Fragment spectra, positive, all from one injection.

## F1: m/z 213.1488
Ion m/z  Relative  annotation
85.0284  35  C4H5O2+
93.0700  14  C7H9+
95.0848  21  C7H11+
107.0857  13  C8H11+
111.0809  13  C7H11O+
121.1008  14  C9H13+
123.1159  14  C9H15+
133.1007  12  C10H13+
135.1170  16  C10H15+
149.0573  14
149.1312  58  C11H17+
150.0612  17
159.1182  17  C12H15+
167.1439  13  C11H19O+
177.1290  23  C12H17O+
195.1386  100  C12H19O2+
196.1426  22
213.1496  20  C12H21O3+ precursor
-> Ion formula C12H21O3+; adduct and structure open. RT 254 s.

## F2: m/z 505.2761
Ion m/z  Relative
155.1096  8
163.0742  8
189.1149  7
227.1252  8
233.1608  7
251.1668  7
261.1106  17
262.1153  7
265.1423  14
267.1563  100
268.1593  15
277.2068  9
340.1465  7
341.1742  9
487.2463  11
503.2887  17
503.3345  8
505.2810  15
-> Unassigned. RT 260 s.

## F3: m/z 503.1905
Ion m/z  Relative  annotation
99.0413  5
105.0338  14  C7H5O+
117.0912  6  C6H13O2+
123.1191  6
133.0991  9
149.0600  100  C9H9O2+
150.0622  17
151.1055  5
155.1063  6  C9H15O2+
163.0747  8  C10H11O2+
193.0864  27  C11H13O3+
194.0929  6
207.0615  5
265.1449  6  C15H21O4+
293.1009  19  C15H17O6+
337.1281  28  C17H21O7+
342.2606  6
501.3356  6
-> C26H31O10+; most likely C26H30O10 as [M+H]+. No structure assigned. RT 340 s.
Structure candidates for C26H30O10 [M+H]+, most likely first: O=C(CCC(=O)OCCOCCOC(=O)c1ccccc1)OCCOCCOC(=O)c1ccccc1 (in silico): 0.22; something else: 0.78

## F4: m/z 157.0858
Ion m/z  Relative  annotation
79.0515  10
83.0851  87  C6H11+
84.0846  11
87.0412  10
93.0685  13  C7H9+
96.0887  11
110.0589  11
111.0804  100  C7H11O+
112.0817  19
114.9618  10
116.0280  14
121.0672  10
129.0907  18  C7H13O2+
139.0738  59
141.0032  11
149.0570  12
155.0584  14
157.0856  68  C8H13O3+ precursor
-> Ion formula C8H13O3+; adduct and structure open. RT 163 s.

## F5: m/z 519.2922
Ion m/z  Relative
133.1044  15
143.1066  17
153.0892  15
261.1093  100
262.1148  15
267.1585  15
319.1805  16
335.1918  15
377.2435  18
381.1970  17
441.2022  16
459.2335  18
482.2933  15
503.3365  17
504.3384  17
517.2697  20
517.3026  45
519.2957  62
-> Unassigned. RT 277 s.

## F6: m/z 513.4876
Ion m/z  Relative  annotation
81.0675  5
89.0592  5
95.0862  6  C7H11+
97.1023  7  C7H13+
109.1018  15  C8H13+
123.1184  4  C9H15+
165.1637  4  C12H21+
191.1834  5
221.2297  7
239.2377  100  C16H31O+
239.2693  6
240.2423  7
245.1539  5
257.2478  57  C16H33O2+
275.2569  6  C16H35O3+
453.3384  8
471.3377  4
493.4124  4
-> Ion formula C32H65O4+; adduct and structure open. RT 465 s.

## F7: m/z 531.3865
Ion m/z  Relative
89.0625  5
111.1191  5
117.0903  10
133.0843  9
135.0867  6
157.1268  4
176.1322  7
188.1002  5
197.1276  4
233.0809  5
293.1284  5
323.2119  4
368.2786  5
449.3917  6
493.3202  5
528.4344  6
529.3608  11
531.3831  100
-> No annotation. RT 433 s.

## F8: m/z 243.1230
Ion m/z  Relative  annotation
90.0521  21
95.0849  17  C7H11+
109.0286  16  C6H5O2+
109.1020  17  C8H13+
123.0801  17  C8H11O+
133.1028  23  C10H13+
137.0952  47  C9H13O+
139.0757  22  C8H11O2+
155.1077  91  C9H15O2+
179.1072  33  C11H15O2+
197.1156  21  C11H17O3+
207.1040  24
208.1422  19
209.1532  16
225.1120  100  C12H17O4+
225.1489  29
226.1495  17
243.1238  63  C12H19O5+ precursor
-> C12H19O5+; most likely C12H18O5 as [M+H]+. No structure assigned. RT 216 s.

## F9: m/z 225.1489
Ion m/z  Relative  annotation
85.0266  51
105.0706  10  C8H9+
107.0830  10
109.1004  10  C8H13+
123.1165  73  C9H15+
140.0475  14
147.1137  14
149.0630  10
149.0962  19  C10H13O+
151.0758  11  C9H11O2+
155.0697  23  C8H11O3+
181.0500  25
189.1275  11  C13H17O+
207.1015  11
207.1385  100  C13H19O2+
208.1425  17
209.0844  15
225.1488  35  C13H21O3+ precursor
-> C13H21O3+; most likely C13H20O3 as [M+H]+. No structure assigned. RT 146 s.
Structure candidates for C13H20O3 [M+H]+, most likely first: CC(=O)CC(=O)C1=C(C)CC(O)CC1(C)C: 0.05; CC(=O)C=CC(=O)C1(C)CC(O)CC1(C)C: 0.03; CC1=CC(=O)C2C(C)(C)CC(O)CC2(C)O1 (in silico): 0.03; something else: 0.89

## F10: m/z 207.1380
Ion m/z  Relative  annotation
95.0844  34  C7H11+
107.0839  9
113.0609  17  C6H9O2+
114.0660  11
121.1034  10
123.0798  39  C8H11O+
127.1108  7  C8H15O+
135.0823  9
137.0965  9  C9H13O+
149.0973  32  C10H13O+
151.0736  8
159.0642  7
161.1325  20  C12H17+
163.1129  24  C11H15O+
171.1179  8  C13H15+
189.1284  13  C13H17O+
196.1153  7
207.1388  100  C13H19O2+ precursor
-> Ion formula C13H19O2+; adduct and structure open. RT 150 s.

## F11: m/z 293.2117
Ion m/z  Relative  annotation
91.0531  5  C7H7+
93.0686  5  C7H9+
95.0479  13  C6H7O+
95.0869  5  C7H11+
99.0804  9  C6H11O+
119.0857  4  C9H11+
123.0795  6  C8H11O+
135.1160  4  C10H15+
139.1105  4  C9H15O+
147.0814  4  C10H11O+
149.0997  7
151.1128  10  C10H15O+
161.1008  4
223.1326  10  C13H19O3+
247.2068  4  C17H27O+
275.2026  10  C18H27O2+
277.2120  10
293.2110  100  C18H29O3+ precursor
-> Ion formula C18H29O3+; adduct and structure open. RT 343 s.

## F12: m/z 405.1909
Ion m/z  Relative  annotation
131.0468  10
161.0610  11  C10H9O2+
163.0743  16  C10H11O2+
167.0701  100  C9H11O3+
168.0737  13
169.0775  8
187.0726  8
193.0861  17  C11H13O3+
214.1812  9
219.1046  13
237.1129  8  C13H17O4+
267.8353  7
273.1339  10  C13H21O6+
355.1537  18  C21H23O5+
356.1609  9
387.1794  22  C22H27O6+
388.1857  9
405.1922  20  C22H29O7+ precursor
-> Ion formula C22H29O7+; adduct and structure open. RT 185 s.
Structure candidates for C22H28O7 [M+H]+, most likely first: COc1cc(CCC(=O)CC(O)CCc2cc(OC)c(O)c(OC)c2)ccc1O: 0.13; something else: 0.87

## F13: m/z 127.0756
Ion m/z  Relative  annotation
82.0781  11
83.0501  34  C5H7O+
85.9632  8
97.9925  4
99.0810  15  C6H11O+
109.0647  6  C7H9O+
109.1037  7
116.0281  6
127.0762  100  C7H11O2+ precursor
-> Ion formula C7H11O2+; adduct and structure open. RT 214 s.

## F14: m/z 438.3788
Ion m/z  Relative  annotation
85.1020  3
89.0597  13
102.0686  3
127.1483  5  C9H19+
133.0862  20
134.0895  3
177.1108  5
180.9890  4
221.1442  4
230.1492  2
239.1484  20  C10H23O6+
240.1523  4
271.2621  3
421.3538  100  C23H49O6+
422.3572  27
423.2488  5
423.3617  3
438.3798  20  C23H52NO6+ precursor
-> C23H52NO6+; most likely C23H48O6 as [M+NH4]+. No structure assigned. RT 412 s.
Structure candidates for C23H48O6 [M+NH4]+, most likely first: 2-[2-[2-[2-(2-tridecoxyethoxy)ethoxy]ethoxy]ethoxy]ethanol, CCCCCCCCCCCCCOCCOCCOCCOCCOCCO: 0.37; CCCCCCCCCCC(C)COCCOCCOCCOCCOCCO (in silico): 0.03; something else: 0.60

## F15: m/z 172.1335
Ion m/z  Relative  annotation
93.0716  3
101.0607  3  C5H9O2+
109.1015  12  C8H13+
113.0573  10
113.0998  3
119.0881  4
125.0984  6
127.1086  4
136.1093  3
137.0997  7
151.0712  4
152.0649  4
154.1230  47  C9H16NO+
155.0683  5
155.1085  11
155.1284  5
161.0470  4
172.1338  100  C9H18NO2+ precursor
-> Ion formula C9H18NO2+; adduct and structure open. Possibly formed in the source. RT 159 s.

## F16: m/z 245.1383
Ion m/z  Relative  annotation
83.0842  3  C6H11+
93.0695  4  C7H9+
97.0998  22  C7H13+
98.1005  4
107.0865  6  C8H11+
125.0960  20  C8H13O+
135.0804  3  C9H11O+
153.0929  5
171.1020  22  C9H15O3+
172.0987  7
177.1201  3
186.1111  3
189.1118  9  C9H17O4+
190.1188  4
211.1337  4
227.1288  27  C12H19O4+
228.1296  3
245.1393  100  C12H21O5+ precursor
-> Ion formula C12H21O5+; adduct and structure open. RT 184 s.

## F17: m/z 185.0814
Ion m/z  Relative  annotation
107.0821  4
109.0650  3  C7H9O+
123.0808  3  C8H11O+
125.0609  9  C7H9O2+
139.0743  5  C8H11O2+
141.0918  4  C8H13O2+
142.1246  3
149.0182  3
151.0756  4
153.0550  33  C8H9O3+
154.0623  12
155.0343  5  C7H7O4+
155.0659  5
167.1059  5
168.1036  3
169.0866  4
170.0591  6
185.0815  100  C9H13O4+ precursor
-> Ion formula C9H13O4+; adduct and structure open. RT 137 s.

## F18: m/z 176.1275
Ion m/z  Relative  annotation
84.9486  12
93.1299  11
97.0640  36  C6H9O+
111.0455  12
113.0998  10
132.0192  11
137.0508  13
141.0907  100  C8H13O2+
142.0889  12
153.0570  14
155.0954  11
158.0019  18
158.1484  13
159.1018  44  C8H15O3+
159.1250  18
159.9688  12
160.1348  14
163.1225  11
-> Ion formula C8H18NO3+; adduct and structure open. RT 113 s.

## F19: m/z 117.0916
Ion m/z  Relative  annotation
75.0444  12  C3H7O2+
76.0454  3
81.0670  7
87.0427  7  C4H7O2+
88.0458  3
89.0589  18  C4H9O2+
90.0608  3
117.0914  100  C6H13O2+ precursor
-> C6H13O2+; most likely C6H12O2 as [M+H]+. No structure assigned. Likely class: Fatty Acyls. RT 213 s.
Structure candidates for C6H12O2 [M+H]+, most likely first: hexanoate, CCCCCC(=O)O: 0.37; 4-Methylvaleric acid, CC(C)CCC(=O)O: 0.07; 2-Methylvaleric Acid, CCCC(C)C(=O)O: 0.04; 2,2-dimethylbutyric acid, CCC(C)(C)C(=O)O: 0.03; 2-ethylbutyric acid, CCC(CC)C(=O)O: 0.03; something else: 0.46

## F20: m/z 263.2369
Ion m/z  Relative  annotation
79.0587  7
81.0715  10  C6H9+
83.0837  7
95.0853  11  C7H11+
97.0677  8
107.0862  7  C8H11+
109.1017  17  C8H13+
111.0961  7
133.1011  12  C10H13+
147.1164  9  C11H15+
161.1338  10  C12H17+
163.1474  11  C12H19+
164.1503  6
175.1460  21
189.1638  8  C14H21+
245.2257  45  C18H29+
246.2295  19
263.2375  100  C18H31O+ precursor
-> Ion formula C18H31O+; adduct and structure open. RT 379 s.

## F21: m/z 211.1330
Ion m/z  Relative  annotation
81.0723  12
93.0742  11
95.0860  14  C7H11+
97.0616  15
99.0818  12  C6H11O+
105.0344  39  C7H5O+
107.0387  12
125.0592  33  C7H9O2+
149.0613  100  C9H9O2+
150.0637  25
158.0559  12
165.1276  14  C11H17O+
167.1040  20
176.1398  12
177.0910  19  C11H13O2+
193.1211  28  C12H17O2+
194.1233  16
211.1353  60  C12H19O3+ precursor
-> Ion formula C12H19O3+; adduct and structure open. RT 178 s.

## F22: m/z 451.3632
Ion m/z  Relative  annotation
85.1010  11  C6H13+
87.0450  6  C4H7O2+
89.0600  31
99.1163  9  C7H15+
111.1159  6  C8H15+
113.1321  9  C8H17+
133.0865  78
165.0896  7  C10H13O2+
169.1964  11  C12H25+
177.1130  31
199.1296  6
221.1434  12
257.2470  8  C16H33O2+
283.1761  33  C12H27O7+
284.1793  11
301.2755  9  C18H37O3+
407.3402  6  C22H47O6+
451.3656  100  C24H51O7+ precursor
-> C24H51O7+; most likely C24H50O7 as [M+H]+. No structure assigned. Likely class: Organooxygen compounds. RT 387 s.
Structure candidates for C24H50O7 [M+H]+, most likely first: Hexaethylene glycol monododecyl ether, CCCCCCCCCCCCOCCOCCOCCOCCOCCOCCO: 0.46; something else: 0.54

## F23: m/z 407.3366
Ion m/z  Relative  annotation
83.0844  6
85.1002  16  C6H13+
89.0597  30
99.1146  7
111.1198  8
127.1482  9  C9H19+
133.0857  51
151.0975  7  C6H15O4+
169.1944  10  C12H25+
177.1136  23
195.1231  14  C8H19O5+
213.2236  7
221.1370  8
239.1505  56  C10H23O6+
240.1536  10
257.2469  7
363.3148  6
407.3377  100  C22H47O6+ precursor
-> Level 3: C22H46O6 | [M+H]+ | Laureth-5 or isomer | CCCCCCCCCCCCOCCOCCOCCOCCOCCO The spectrum does not place double bonds or branches. Belongs to Organooxygen compounds. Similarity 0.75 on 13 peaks. RT 391 s.

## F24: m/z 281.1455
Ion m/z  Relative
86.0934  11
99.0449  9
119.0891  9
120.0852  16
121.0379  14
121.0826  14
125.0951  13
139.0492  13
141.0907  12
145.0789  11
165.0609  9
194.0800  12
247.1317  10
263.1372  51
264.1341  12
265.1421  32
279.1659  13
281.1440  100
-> No annotation. RT 167 s.

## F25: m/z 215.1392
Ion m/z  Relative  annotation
95.0843  6  C7H11+
109.0662  4  C7H9O+
109.1025  7  C8H13+
111.1147  7
137.0956  10  C9H13O+
154.1219  49  C9H16NO+
155.1089  5
155.1246  10
169.0867  4
172.1332  100  C9H18NO2+
173.1364  13
178.0714  4
179.1061  6
180.1026  5  C10H14NO2+
181.0820  4
197.1264  29
199.0988  7
215.1400  36  C10H19N2O3+ precursor
-> C10H19N2O3+; most likely C10H18N2O3 as [M+H]+. No structure assigned. RT 157 s.
Structure candidates for C10H18N2O3 [M+H]+, most likely first: Dethiobiotin, CC1NC(=O)NC1CCCCCC(=O)O: 0.38; 2-[1-[(carbamoylamino)methyl]cyclohexyl]acetic acid, NC(=O)NCC1(CC(=O)O)CCCCC1: 0.16; something else: 0.46

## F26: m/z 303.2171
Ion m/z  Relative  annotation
89.0235  38  C3H5O3+
90.0272  4
121.0520  2
131.8457  1
135.0289  3
145.0864  100  C7H13O3+
146.0897  13
147.0899  1
173.0825  3
184.9039  1
191.0932  2
201.0238  1
201.1497  29  C11H21O3+
202.1504  4
219.1584  3
229.1358  1
247.1530  2
303.2153  4  C16H31O5+ precursor
-> C16H31O5+; most likely C16H30O5 as [M+H]+. No structure assigned. Likely class: Fatty Acyls. RT 411 s.
Structure candidates for C16H30O5 [M+H]+, most likely first: dibutyl 2-butoxybutanedioate, CCCCOC(=O)CC(OCCCC)C(=O)OCCCC: 0.50; bis(2-methylpropyl) 2-(2-methylpropoxy)butanedioate, CC(C)COC(=O)CC(OCC(C)C)C(=O)OCC(C)C: 0.15; something else: 0.35

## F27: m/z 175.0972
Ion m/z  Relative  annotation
83.0861  9  C6H11+
93.0677  3
94.9500  2
95.0893  3
96.8542  2
97.0658  2  C6H9O+
99.0798  2
111.0806  19  C7H11O+
112.0829  4
129.0912  3
130.0620  2
137.9254  2
139.0764  5  C8H11O2+
140.9844  2
156.9806  2
157.0866  100  C8H13O3+
158.0897  8
175.0978  71  C8H15O4+ precursor
-> Formula C8H14O4, ion [M+H]+. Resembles Suberic acid (O=C(O)CCCCCCC(=O)O) but not peak for peak; possibly an isomer. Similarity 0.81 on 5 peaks. RT 164 s.

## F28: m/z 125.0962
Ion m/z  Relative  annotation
81.0681  7
83.0502  19  C5H7O+
83.8672  2
84.0512  5
84.9622  4
88.0215  5
88.9548  7
96.0828  6
97.0657  7  C6H9O+
97.1014  9  C7H13+
97.9904  5
98.0691  6
99.1332  5
105.0712  6
107.0862  19  C8H11+
108.0884  5
109.0662  6  C7H9O+
125.0970  100  C8H13O+ precursor
-> Ion formula C8H13O+; adduct and structure open. RT 98 s.
Structure candidates for C8H12O [M+H]+, most likely first: 2,3-Dimethyl-2-cyclohexen-1-one, CC1=C(C)C(=O)CCC1: 0.17; 2,4-Octadienal, CCCC=CC=CC=O: 0.03; something else: 0.80

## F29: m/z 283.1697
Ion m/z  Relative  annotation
107.0494  100  C7H7O+
107.9252  3
108.0543  4
121.0645  4  C8H9O+
133.0646  7  C9H9O+
147.0802  10  C10H11O+
170.1052  3
184.0587  3
187.1138  4
189.1281  26  C13H17O+
190.1365  7
208.1902  3
209.1150  4
227.0056  3
238.1814  3
261.1296  5
273.1478  3
283.1689  63  C19H23O2+ precursor
-> Ion formula C19H23O2+; adduct and structure open. RT 266 s.
Structure candidates for C19H24O3 [M+H-H2O]+, most likely first: Centrolobol, Oc1ccc(CCCCC(O)CCc2ccc(O)cc2)cc1: 0.10; something else: 0.90

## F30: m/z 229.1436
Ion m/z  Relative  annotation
93.0686  22  C7H9+
95.0495  48  C6H7O+
97.0650  32  C6H9O+
99.0439  51  C5H7O2+
107.0821  39
109.0635  36  C7H9O+
111.0792  22  C7H11O+
123.0788  31
133.1003  33  C10H13+
135.0798  40  C9H11O+
151.1109  40  C10H15O+
153.0908  100  C9H13O2+
169.1210  42  C10H17O2+
193.1225  25  C12H17O2+
195.0959  23
211.0963  26
211.1347  67  C12H19O3+
212.1409  24
-> Tentative composition C12H21O4+. RT 138 s.

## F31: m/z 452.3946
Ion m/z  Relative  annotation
85.1016  5  C6H13+
89.0587  8
133.0862  12
166.0944  4
177.1127  6
189.1667  6
193.1256  4
217.1607  4  C15H21O+
239.1485  43  C10H23O6+
395.2572  6
410.3155  4
415.3303  5
435.3687  100  C24H51O6+
435.4427  4
436.3709  25
437.3796  6
443.8027  4
452.3989  13  C24H54NO6+ precursor
-> C24H54NO6+; most likely C24H50O6 as [M+NH4]+. No structure assigned. Likely class: Organooxygen compounds. RT 422 s.
Structure candidates for C24H50O6 [M+NH4]+, most likely first: CCCCCCCCCCCCCCOCCOCCOCCOCCOCCO: 0.52; something else: 0.48

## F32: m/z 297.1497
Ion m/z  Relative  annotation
99.0447  12  C5H7O2+
105.0306  12
107.0489  51  C7H7O+
127.0729  10
133.0641  100  C9H9O+
134.0686  18
141.0943  12
155.1052  16
175.1121  12  C12H15O+
177.0906  36  C11H13O2+
191.1081  27  C12H15O2+
198.1534  15
277.1166  10
278.1478  11
279.1344  13
279.1940  18
289.1536  14
297.1503  31  C19H21O3+ precursor
-> Ion formula C19H21O3+; adduct and structure open. RT 224 s.

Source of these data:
Organism: Homo sapiens
MS platform: maXis (Bruker Daltonics maXis series)
Study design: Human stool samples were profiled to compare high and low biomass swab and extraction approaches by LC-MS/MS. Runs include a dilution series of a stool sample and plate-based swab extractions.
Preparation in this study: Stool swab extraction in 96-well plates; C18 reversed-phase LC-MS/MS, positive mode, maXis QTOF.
Material: human stool
Dataset: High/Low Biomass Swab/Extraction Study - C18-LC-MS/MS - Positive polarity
